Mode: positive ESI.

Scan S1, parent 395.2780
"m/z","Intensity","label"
"395.2781","1.00","C23H39O5+ (precursor)"
"377.2690","0.26","C23H37O4+ (loss of H2O)"
"359.2583","0.19","C23H35O3+ (loss of 2 H2O)"
"81.0705","0.15","C6H9+"
"95.0860","0.14","C7H11+"
"93.0704","0.10","C7H9+"
"121.1014","0.10","C9H13+"
"105.0702","0.09","C8H9+"
"159.1170","0.09","C12H15+"
"107.0859","0.08","C8H11+"
Interpretation: Ion formula probably C23H39O5+. It comes off at 11.9 min.

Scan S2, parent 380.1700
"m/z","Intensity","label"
"202.1073","1.00","C9H16NO4+"
"88.0398","0.98","C3H6NO2+"
"95.0860","0.55","C7H11+"
"364.1746","0.46",""
"138.0914","0.42","C8H12NO+"
"123.0806","0.36","C8H11O+"
"200.0917","0.28","C9H14NO4+"
"93.0704","0.27","C7H9+"
"232.0966","0.26","C13H14NO3+"
"156.1021","0.25","C8H14NO2+"
Interpretation: Composition C19H26NO7+; not identified further. It comes off at 11.9 min.

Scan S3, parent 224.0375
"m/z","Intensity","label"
"120.0446","1.00","C7H6NO+"
"224.0375","0.96","C10H10NO3S+ (precursor)"
"178.0320","0.61","C9H8NOS+ (loss of CH2O2)"
"86.9904","0.08","C3H3OS+"
"105.0008","0.06","C3H5O2S+"
"150.0371","0.02",""
Interpretation: C10H9NO3S, seen as [M+H]+; assigned to Dihydroaeruginoic acid, O=C(O)C1CSC(c2ccccc2O)=N1. It comes off at 12.0 min.
Possible structures for C10H9NO3S [M+H]+ (probability): Dihydroaeruginoic acid, O=C(O)C1CSC(c2ccccc2O)=N1 (93%); not listed (7%)

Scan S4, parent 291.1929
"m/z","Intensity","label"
"81.0705","1.00","C6H9+"
"275.2006","1.00",""
"95.0860","0.88","C7H11+"
"95.0497","0.69","C6H7O+"
"109.1015","0.67","C8H13+"
"107.0859","0.64","C8H11+"
"93.0704","0.64","C7H9+"
"121.1014","0.46","C9H13+"
"247.2054","0.45",""
"79.0549","0.43","C6H7+"
Interpretation: Composition C16H28NaO3+; not identified further. This ion alone may not settle the call. It comes off at 12.0 min.

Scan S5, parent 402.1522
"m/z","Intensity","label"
"402.1510","1.00","C19H25NNaO7+ (precursor)"
"222.0738","0.52","C9H13NNaO4+"
"119.0495","0.35","C8H7O+"
"120.0527","0.16",""
"340.1886","0.16",""
"324.1057","0.13","C13H19NNaO7+ (loss of C6H6)"
"262.1058","0.09","C12H17NNaO4+"
"120.0810","0.07","C8H10N+"
"95.0860","0.07","C7H11+"
"81.0705","0.06","C6H9+"
Interpretation: Composition C19H25NNaO7+; not identified further. This ion alone may not settle the call. It comes off at 11.9 min.

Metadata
Organisms in the study include: Fungi, Bacteria, Eukaryota
Preparation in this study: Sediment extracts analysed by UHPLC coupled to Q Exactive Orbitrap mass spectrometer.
Method: UHPLC Q Exactive Orbitrap
Material: ocean sediment
Study: Ocean Sediments
